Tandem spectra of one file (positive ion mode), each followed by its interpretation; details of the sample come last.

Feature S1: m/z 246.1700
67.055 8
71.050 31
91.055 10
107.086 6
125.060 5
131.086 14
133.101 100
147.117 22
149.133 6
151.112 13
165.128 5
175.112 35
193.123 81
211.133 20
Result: Ion formula C12H24NO4+; adduct and structure open. (p = 1.00). RT 10.1 min.
Annotated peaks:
- 67.055 C5H7+
- 71.050 C4H7O+
- 91.055 C7H7+
- 107.086 C8H11+
- 125.060 C7H9O2+
- 131.086 C10H11+
- 133.101 C10H13+
- 147.117 C11H15+ (loss of CH9NO4)
- 149.133 C11H17+ (loss of CH7NO4)
- 151.112 C10H15O+ (loss of C2H9NO3)
- 165.128 C11H17O+ (loss of CH7NO3)
- 175.112 C12H15O+ (loss of H9NO3)
- 193.123 C12H17O2+ (loss of 2 H2O + NH3)
- 211.133 C12H19O3+ (loss of H2O + NH3)

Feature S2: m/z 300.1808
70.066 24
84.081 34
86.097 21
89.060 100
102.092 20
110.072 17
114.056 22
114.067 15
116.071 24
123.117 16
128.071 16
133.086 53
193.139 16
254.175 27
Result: Ion formula C15H26NO5+; adduct and structure open. (p = 1.00). RT 10.0 min.
Annotated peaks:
- 89.060 C4H9O2+
- 123.117 C9H15+
- 133.086 C6H13O3+
- 254.175 C14H24NO3+ (loss of CH2O2)

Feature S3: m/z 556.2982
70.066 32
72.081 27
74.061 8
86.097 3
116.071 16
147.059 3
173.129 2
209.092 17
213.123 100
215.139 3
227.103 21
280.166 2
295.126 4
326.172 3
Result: Ion formula C25H42N5O9+; adduct and structure open. Class: Polypeptides. (p = 0.99). RT 10.1 min.
Annotated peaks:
- 70.066 C4H8N+
- 72.081 C4H10N+
- 74.061 C3H8NO+
- 116.071 C5H10NO2+
- 209.092 C10H13N2O3+
- 213.123 C10H17N2O3+
- 227.103 C10H15N2O4+

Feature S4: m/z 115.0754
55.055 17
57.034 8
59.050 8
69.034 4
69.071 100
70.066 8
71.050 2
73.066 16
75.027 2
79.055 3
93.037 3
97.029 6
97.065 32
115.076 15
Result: Ion formula C6H11O2+; adduct and structure open. (p = 1.00). RT 10.2 min.
Annotated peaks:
- 55.055 C4H7+ (loss of C2H4O2)
- 57.034 C3H5O+ (loss of C3H6O)
- 59.050 C3H7O+ (loss of C3H4O)
- 69.071 C5H9+ (loss of CH2O2)
- 73.066 C4H9O+ (loss of C2H2O)
- 97.065 C6H9O+ (loss of H2O)
- 115.076 C6H11O2+ precursor

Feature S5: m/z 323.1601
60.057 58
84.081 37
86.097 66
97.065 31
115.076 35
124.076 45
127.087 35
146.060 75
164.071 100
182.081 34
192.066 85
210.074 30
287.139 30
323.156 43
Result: Ion C16H23N2O5+, likely [M+H]+ of C16H22N2O5; structure open. (p = 0.75). RT 10.2 min.
Annotated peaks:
- 84.081 C5H10N+
- 86.097 C5H12N+
- 97.065 C6H9O+
- 115.076 C6H11O2+
- 124.076 C7H10NO+
- 127.087 C6H11N2O+
- 146.060 C9H8NO+
- 164.071 C9H10NO2+
- 182.081 C9H12NO3+
- 192.066 C10H10NO3+
- 287.139 C16H19N2O3+ (loss of 2 H2O)

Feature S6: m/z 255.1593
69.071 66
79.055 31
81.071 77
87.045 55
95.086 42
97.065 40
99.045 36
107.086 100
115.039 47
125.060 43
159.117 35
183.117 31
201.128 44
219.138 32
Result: Formula only (level 4): ion C14H23O4+; adduct uncertain. RT 9.7 min.
Annotated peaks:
- 69.071 C5H9+
- 79.055 C6H7+
- 81.071 C6H9+
- 87.045 C4H7O2+
- 95.086 C7H11+
- 97.065 C6H9O+
- 99.045 C5H7O2+
- 107.086 C8H11+
- 115.039 C5H7O3+
- 125.060 C7H9O2+
- 159.117 C12H15+ (loss of C2H8O4)
- 183.117 C14H15+ (loss of H8O4)
- 201.128 C14H17O+ (loss of 3 H2O)
- 219.138 C14H19O2+ (loss of 2 H2O)

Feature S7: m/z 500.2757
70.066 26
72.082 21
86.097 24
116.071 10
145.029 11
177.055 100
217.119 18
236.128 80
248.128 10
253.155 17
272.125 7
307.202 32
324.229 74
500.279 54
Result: Ion C27H38N3O6+, likely [M+H]+ of C27H37N3O6; structure open. (p = 0.99). RT 9.5 min.
Annotated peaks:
- 70.066 C4H8N+
- 72.082 C4H10N+
- 86.097 C5H12N+
- 116.071 C5H10NO2+
- 145.029 C9H5O2+
- 177.055 C10H9O3+
- 217.119 C9H17N2O4+
- 236.128 C13H18NO3+
- 248.128 C14H18NO3+
- 253.155 C13H21N2O3+
- 272.125 C11H18N3O5+
- 307.202 C17H27N2O3+
- 324.229 C17H30N3O3+
- 500.279 C27H38N3O6+ precursor

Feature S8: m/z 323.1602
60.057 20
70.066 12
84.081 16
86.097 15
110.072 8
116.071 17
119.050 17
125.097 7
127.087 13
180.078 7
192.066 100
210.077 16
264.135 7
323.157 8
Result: Ion C16H23N2O5+, likely [M+H]+ of C16H22N2O5; structure open. Class: Carboxylic acids and derivatives. (p = 0.97). RT 10.0 min.
Annotated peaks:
- 70.066 C4H8N+
- 84.081 C5H10N+
- 86.097 C5H12N+
- 116.071 C5H10NO2+
- 119.050 C8H7O+
- 125.097 C8H13O+
- 127.087 C6H11N2O+
- 192.066 C10H10NO3+
- 210.077 C10H12NO4+

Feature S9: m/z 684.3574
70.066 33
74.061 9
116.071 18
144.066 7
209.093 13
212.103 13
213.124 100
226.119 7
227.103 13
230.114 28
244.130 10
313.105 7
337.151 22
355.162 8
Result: Ion formula C30H50N7O11+; adduct and structure open. (p = 0.92). RT 9.7 min.
Annotated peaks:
- 70.066 C4H8N+
- 74.061 C3H8NO+
- 116.071 C5H10NO2+
- 144.066 C6H10NO3+
- 209.093 C10H13N2O3+
- 212.103 C9H14N3O3+
- 213.124 C10H17N2O3+
- 226.119 C10H16N3O3+
- 227.103 C10H15N2O4+
- 230.114 C9H16N3O4+
- 244.130 C10H18N3O4+

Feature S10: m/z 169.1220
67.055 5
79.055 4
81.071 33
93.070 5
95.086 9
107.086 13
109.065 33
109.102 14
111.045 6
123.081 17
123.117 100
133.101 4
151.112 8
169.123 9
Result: Ion formula C10H17O2+; adduct and structure open. (p = 1.00). RT 10.2 min.
Annotated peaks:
- 67.055 C5H7+
- 81.071 C6H9+ (loss of C4H8O2)
- 93.070 C7H9+ (loss of C3H8O2)
- 95.086 C7H11+ (loss of C3H6O2)
- 107.086 C8H11+ (loss of C2H6O2)
- 109.065 C7H9O+ (loss of C3H8O)
- 109.102 C8H13+ (loss of C2H4O2)
- 111.045 C6H7O2+ (loss of C4H10)
- 123.081 C8H11O+ (loss of C2H6O)
- 123.117 C9H15+ (loss of CH2O2)
- 133.101 C10H13+ (loss of 2 H2O)
- 151.112 C10H15O+ (loss of H2O)
- 169.123 C10H17O2+ precursor

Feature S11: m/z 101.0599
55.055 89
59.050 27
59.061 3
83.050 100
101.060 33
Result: Ion formula C5H9O2+; adduct and structure open. (p = 1.00). RT 10.2 min.
Annotated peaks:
- 55.055 C4H7+ (loss of CH2O2)
- 59.050 C3H7O+ (loss of C2H2O)
- 83.050 C5H7O+ (loss of H2O)
- 101.060 C5H9O2+ precursor

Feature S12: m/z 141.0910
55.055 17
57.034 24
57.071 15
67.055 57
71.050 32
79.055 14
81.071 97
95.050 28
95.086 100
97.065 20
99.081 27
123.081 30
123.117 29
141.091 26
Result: Ion formula C8H13O2+; adduct and structure open. (p = 1.00). RT 9.9 min.
Ranked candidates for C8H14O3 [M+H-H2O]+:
- 4-keto-n-caprylic acid, CCCCC(=O)CCC(=O)O: 10%
- none of these: 90%
Annotated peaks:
- 55.055 C4H7+ (loss of C4H6O2)
- 57.034 C3H5O+ (loss of C5H8O)
- 57.071 C4H9+ (loss of C4H4O2)
- 67.055 C5H7+ (loss of C3H6O2)
- 71.050 C4H7O+ (loss of C4H6O)
- 79.055 C6H7+ (loss of C2H6O2)
- 81.071 C6H9+ (loss of C2H4O2)
- 95.050 C6H7O+ (loss of C2H6O)
- 95.086 C7H11+ (loss of CH2O2)
- 97.065 C6H9O+ (loss of C2H4O)
- 99.081 C6H11O+ (loss of C2H2O)
- 123.081 C8H11O+ (loss of H2O)
- 141.091 C8H13O2+ precursor

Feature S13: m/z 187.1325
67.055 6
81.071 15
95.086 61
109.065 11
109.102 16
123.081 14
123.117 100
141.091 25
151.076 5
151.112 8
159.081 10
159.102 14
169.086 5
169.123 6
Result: Ion formula C10H19O3+; adduct and structure open. (p = 1.00). RT 10.2 min.
Annotated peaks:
- 67.055 C5H7+
- 81.071 C6H9+
- 95.086 C7H11+ (loss of C3H8O3)
- 109.065 C7H9O+ (loss of C3H10O2)
- 109.102 C8H13+ (loss of C2H6O3)
- 123.081 C8H11O+ (loss of C2H8O2)
- 123.117 C9H15+ (loss of CH2O2 + H2O)
- 141.091 C8H13O2+ (loss of C2H6O)
- 151.112 C10H15O+ (loss of 2 H2O)
- 159.102 C8H15O3+ (loss of C2H4)
- 169.123 C10H17O2+ (loss of H2O)

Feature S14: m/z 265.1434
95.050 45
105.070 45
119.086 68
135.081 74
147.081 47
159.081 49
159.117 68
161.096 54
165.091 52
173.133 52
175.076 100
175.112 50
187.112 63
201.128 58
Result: Ion formula C15H21O4+; adduct and structure open. (p = 1.00). RT 9.9 min.
Annotated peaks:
- 95.050 C6H7O+
- 105.070 C8H9+
- 119.086 C9H11+
- 135.081 C9H11O+
- 147.081 C10H11O+
- 159.081 C11H11O+
- 159.117 C12H15+
- 161.096 C11H13O+
- 165.091 C10H13O2+
- 173.133 C13H17+ (loss of C2H4O4)
- 175.076 C11H11O2+ (loss of C4H10O2)
- 175.112 C12H15O+ (loss of C3H6O3)
- 187.112 C13H15O+ (loss of C2H6O3)
- 201.128 C14H17O+ (loss of CH2O2 + H2O)

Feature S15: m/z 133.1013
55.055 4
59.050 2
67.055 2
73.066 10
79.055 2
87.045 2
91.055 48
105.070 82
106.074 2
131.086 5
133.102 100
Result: Ion formula C10H13+; adduct and structure open. (p = 1.00). RT 9.9 min.
Annotated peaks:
- 55.055 C4H7+ (loss of C6H6)
- 91.055 C7H7+ (loss of C3H6)
- 105.070 C8H9+ (loss of C2H4)
- 133.102 C10H13+ precursor

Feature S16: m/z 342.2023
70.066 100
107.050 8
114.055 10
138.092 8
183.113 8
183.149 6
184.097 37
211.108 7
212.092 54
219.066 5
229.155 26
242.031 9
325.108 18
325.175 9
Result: Ion formula C16H28N3O5+; adduct and structure open. Possibly formed in the source. (p = 0.99). RT 10.2 min.
Annotated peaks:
- 70.066 C4H8N+
- 107.050 C7H7O+
- 114.055 C5H8NO2+
- 138.092 C8H12NO+
- 183.113 C9H15N2O2+
- 183.149 C10H19N2O+
- 184.097 C9H14NO3+
- 211.108 C10H15N2O3+
- 212.092 C10H14NO4+
- 229.155 C11H21N2O3+
- 325.175 C16H25N2O5+ (loss of NH3)

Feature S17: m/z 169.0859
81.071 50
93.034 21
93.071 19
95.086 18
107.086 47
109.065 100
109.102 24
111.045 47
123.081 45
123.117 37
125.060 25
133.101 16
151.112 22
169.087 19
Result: Ion formula C9H13O3+; adduct and structure open. (p = 0.99). RT 10.3 min.
Annotated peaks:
- 81.071 C6H9+ (loss of C3H4O3)
- 93.034 C6H5O+ (loss of C3H8O2)
- 93.071 C7H9+ (loss of C2H4O3)
- 95.086 C7H11+ (loss of C2H2O3)
- 107.086 C8H11+ (loss of CH2O3)
- 109.065 C7H9O+ (loss of C2H4O2)
- 111.045 C6H7O2+ (loss of C3H6O)
- 123.081 C8H11O+ (loss of CH2O2)
- 125.060 C7H9O2+ (loss of C2H4O)
- 169.087 C9H13O3+ precursor

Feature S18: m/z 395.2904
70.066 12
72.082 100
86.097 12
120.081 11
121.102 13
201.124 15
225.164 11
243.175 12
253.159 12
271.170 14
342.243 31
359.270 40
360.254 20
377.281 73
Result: Ion C22H39N2O4+, likely [M+H]+ of C22H38N2O4; structure open. (p = 0.93). RT 10.1 min.
Annotated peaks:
- 70.066 C4H8N+
- 72.082 C4H10N+
- 86.097 C5H12N+
- 120.081 C8H10N+
- 121.102 C9H13+
- 201.124 C9H17N2O3+
- 342.243 C22H32NO2+ (loss of 2 H2O + NH3)
- 359.270 C22H35N2O2+ (loss of 2 H2O)
- 360.254 C22H34NO3+ (loss of H2O + NH3)
- 377.281 C22H37N2O3+ (loss of H2O)

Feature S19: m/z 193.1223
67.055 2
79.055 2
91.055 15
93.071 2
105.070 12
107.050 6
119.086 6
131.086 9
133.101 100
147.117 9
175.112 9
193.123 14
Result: Ion formula C12H17O2+; adduct and structure open. (p = 1.00). RT 10.1 min.
Annotated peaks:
- 91.055 C7H7+
- 105.070 C8H9+ (loss of C4H8O2)
- 107.050 C7H7O+ (loss of C5H10O)
- 119.086 C9H11+ (loss of C3H6O2)
- 131.086 C10H11+ (loss of C2H6O2)
- 133.101 C10H13+ (loss of C2H4O2)
- 147.117 C11H15+ (loss of CH2O2)
- 175.112 C12H15O+ (loss of H2O)
- 193.123 C12H17O2+ precursor

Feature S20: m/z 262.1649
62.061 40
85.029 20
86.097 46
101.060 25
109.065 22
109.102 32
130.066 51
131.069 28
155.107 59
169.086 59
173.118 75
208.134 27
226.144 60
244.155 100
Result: Tentative composition C12H24NO5+. (p = 0.62). RT 10.3 min.
Annotated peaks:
- 62.061 C2H8NO+
- 85.029 C4H5O2+
- 86.097 C5H12N+
- 101.060 C5H9O2+
- 109.065 C7H9O+
- 109.102 C8H13+
- 130.066 C9H8N+
- 155.107 C9H15O2+
- 169.086 C9H13O3+ (loss of C3H11NO2)
- 173.118 C9H17O3+ (loss of C3H7NO2)
- 208.134 C12H18NO2+ (loss of 3 H2O)
- 226.144 C12H20NO3+ (loss of 2 H2O)
- 244.155 C12H22NO4+ (loss of H2O)

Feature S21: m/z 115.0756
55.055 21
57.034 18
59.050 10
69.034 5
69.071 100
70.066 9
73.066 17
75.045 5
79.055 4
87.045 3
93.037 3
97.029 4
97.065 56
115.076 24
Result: Ion C6H11O2+, likely [M+H]+ of C6H10O2; structure open. Class: Lactones. (p = 0.99). RT 9.9 min.
Annotated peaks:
- 55.055 C4H7+ (loss of C2H4O2)
- 57.034 C3H5O+ (loss of C3H6O)
- 59.050 C3H7O+ (loss of C3H4O)
- 69.034 C4H5O+ (loss of C2H6O)
- 69.071 C5H9+ (loss of CH2O2)
- 73.066 C4H9O+ (loss of C2H2O)
- 75.045 C3H7O2+ (loss of C3H4)
- 97.065 C6H9O+ (loss of H2O)
- 115.076 C6H11O2+ precursor

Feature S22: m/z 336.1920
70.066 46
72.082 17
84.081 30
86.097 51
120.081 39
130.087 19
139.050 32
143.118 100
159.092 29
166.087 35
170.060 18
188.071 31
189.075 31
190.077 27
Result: Ion C17H26N3O4+, likely [M+H]+ of C17H25N3O4; structure open. (p = 0.97). RT 9.8 min.
Annotated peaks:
- 70.066 C4H8N+
- 72.082 C4H10N+
- 84.081 C5H10N+
- 86.097 C5H12N+
- 120.081 C8H10N+
- 130.087 C6H12NO2+
- 139.050 C6H7N2O2+
- 143.118 C7H15N2O+
- 159.092 C10H11N2+
- 166.087 C9H12NO2+
- 170.060 C11H8NO+
- 188.071 C11H10NO2+

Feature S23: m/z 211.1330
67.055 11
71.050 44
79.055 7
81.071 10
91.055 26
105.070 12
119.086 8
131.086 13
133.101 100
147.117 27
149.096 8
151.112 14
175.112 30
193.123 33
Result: Ion formula C12H19O3+; adduct and structure open. (p = 1.00). RT 10.1 min.
Annotated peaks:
- 67.055 C5H7+
- 71.050 C4H7O+
- 79.055 C6H7+
- 81.071 C6H9+
- 91.055 C7H7+
- 105.070 C8H9+
- 119.086 C9H11+ (loss of C3H8O3)
- 131.086 C10H11+ (loss of C2H8O3)
- 133.101 C10H13+ (loss of C2H6O3)
- 147.117 C11H15+ (loss of CH2O2 + H2O)
- 149.096 C10H13O+ (loss of C2H6O2)
- 151.112 C10H15O+ (loss of C2H4O2)
- 175.112 C12H15O+ (loss of 2 H2O)
- 193.123 C12H17O2+ (loss of H2O)

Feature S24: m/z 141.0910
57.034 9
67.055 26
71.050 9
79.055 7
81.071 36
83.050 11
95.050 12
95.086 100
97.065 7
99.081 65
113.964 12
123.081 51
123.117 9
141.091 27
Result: Ion C8H13O2+, likely [M+H]+ of C8H12O2; structure open. (p = 0.82). RT 9.6 min.
Annotated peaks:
- 57.034 C3H5O+ (loss of C5H8O)
- 67.055 C5H7+ (loss of C3H6O2)
- 71.050 C4H7O+ (loss of C4H6O)
- 79.055 C6H7+ (loss of C2H6O2)
- 81.071 C6H9+ (loss of C2H4O2)
- 83.050 C5H7O+ (loss of C3H6O)
- 95.050 C6H7O+ (loss of C2H6O)
- 95.086 C7H11+ (loss of CH2O2)
- 97.065 C6H9O+ (loss of C2H4O)
- 99.081 C6H11O+ (loss of C2H2O)
- 123.081 C8H11O+ (loss of H2O)
- 141.091 C8H13O2+ precursor

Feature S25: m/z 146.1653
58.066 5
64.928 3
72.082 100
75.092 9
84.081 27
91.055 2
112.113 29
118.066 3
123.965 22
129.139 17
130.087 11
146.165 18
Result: C7H19N3, seen as [M+H]+. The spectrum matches spermidine, C(CCN)NCCCCN (MSI level 2). Class: Organic nitrogen compounds / Organonitrogen compounds. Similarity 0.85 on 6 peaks. RT 9.8 min.
Annotated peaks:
- 58.066 C3H8N+ (loss of C4H12N2)
- 72.082 C4H10N+ (piece *CCCCN)
- 75.092 C3H11N2+ (loss of C4H9N)
- 129.139 C7H17N2+ (loss of NH3)
- 146.165 C7H20N3+ precursor

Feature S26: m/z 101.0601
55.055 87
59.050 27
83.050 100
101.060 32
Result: Ion C5H9O2+, likely [M+H]+ of C5H8O2; structure open. Class: Lactones. (p = 0.96). RT 9.7 min.
Ranked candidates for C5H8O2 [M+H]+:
- 5-valerolactone, O=C1CCCCO1: 47%
- pent-2-enoic acid, CCC=CC(=O)O: 9%
- 4-ethyloxetan-2-one, CCC1CC(=O)O1: 5%
- none of these: 39%
Annotated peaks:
- 55.055 C4H7+ (loss of CH2O2)
- 59.050 C3H7O+ (loss of C2H2O)
- 83.050 C5H7O+ (loss of H2O)
- 101.060 C5H9O2+ precursor

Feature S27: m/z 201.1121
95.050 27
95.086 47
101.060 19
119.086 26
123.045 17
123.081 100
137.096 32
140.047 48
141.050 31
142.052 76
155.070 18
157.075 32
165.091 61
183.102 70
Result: Ion formula C10H17O4+; adduct and structure open. (p = 0.98). RT 10.3 min.
Annotated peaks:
- 95.050 C6H7O+
- 95.086 C7H11+
- 101.060 C5H9O2+
- 119.086 C9H11+ (loss of CH6O4)
- 123.045 C7H7O2+ (loss of C3H10O2)
- 123.081 C8H11O+ (loss of C2H6O3)
- 137.096 C9H13O+ (loss of CH2O2 + H2O)
- 140.047 C7H8O3+•
- 155.070 C8H11O3+ (loss of C2H6O)
- 165.091 C10H13O2+ (loss of 2 H2O)
- 183.102 C10H15O3+ (loss of H2O)

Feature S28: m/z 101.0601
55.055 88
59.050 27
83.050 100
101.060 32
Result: Ion C5H9O2+, likely [M+H]+ of C5H8O2; structure open. Class: Lactones. (p = 0.96). RT 9.9 min.
Ranked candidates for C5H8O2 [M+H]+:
- 5-valerolactone, O=C1CCCCO1: 47%
- pent-2-enoic acid, CCC=CC(=O)O: 9%
- 4-ethyloxetan-2-one, CCC1CC(=O)O1: 5%
- none of these: 39%
Annotated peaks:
- 55.055 C4H7+ (loss of CH2O2)
- 59.050 C3H7O+ (loss of C2H2O)
- 83.050 C5H7O+ (loss of H2O)
- 101.060 C5H9O2+ precursor

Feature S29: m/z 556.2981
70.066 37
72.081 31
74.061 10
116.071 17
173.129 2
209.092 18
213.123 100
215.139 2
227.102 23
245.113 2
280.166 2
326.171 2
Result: Ion formula C25H42N5O9+; adduct and structure open. Class: Polypeptides. (p = 0.99). RT 9.6 min.
Annotated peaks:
- 70.066 C4H8N+
- 72.081 C4H10N+
- 74.061 C3H8NO+
- 116.071 C5H10NO2+
- 209.092 C10H13N2O3+

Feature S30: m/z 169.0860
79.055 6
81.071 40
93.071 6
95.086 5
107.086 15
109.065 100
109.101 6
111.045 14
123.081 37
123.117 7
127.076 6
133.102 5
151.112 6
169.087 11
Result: Ion formula C9H13O3+; adduct and structure open. (p = 1.00). RT 9.9 min.
Annotated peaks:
- 79.055 C6H7+ (loss of C3H6O3)
- 81.071 C6H9+ (loss of C3H4O3)
- 93.071 C7H9+ (loss of C2H4O3)
- 95.086 C7H11+ (loss of C2H2O3)
- 107.086 C8H11+ (loss of CH2O3)
- 109.065 C7H9O+ (loss of C2H4O2)
- 111.045 C6H7O2+ (loss of C3H6O)
- 123.081 C8H11O+ (loss of CH2O2)
- 127.076 C7H11O2+ (loss of C2H2O)
- 169.087 C9H13O3+ precursor

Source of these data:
Source given for the study: C57BL/6
Mass spectrometer: Q-Exactive
Study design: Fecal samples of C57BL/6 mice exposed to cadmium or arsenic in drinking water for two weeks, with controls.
Method: nanoLC Q-Exactive positive DDA
Dataset: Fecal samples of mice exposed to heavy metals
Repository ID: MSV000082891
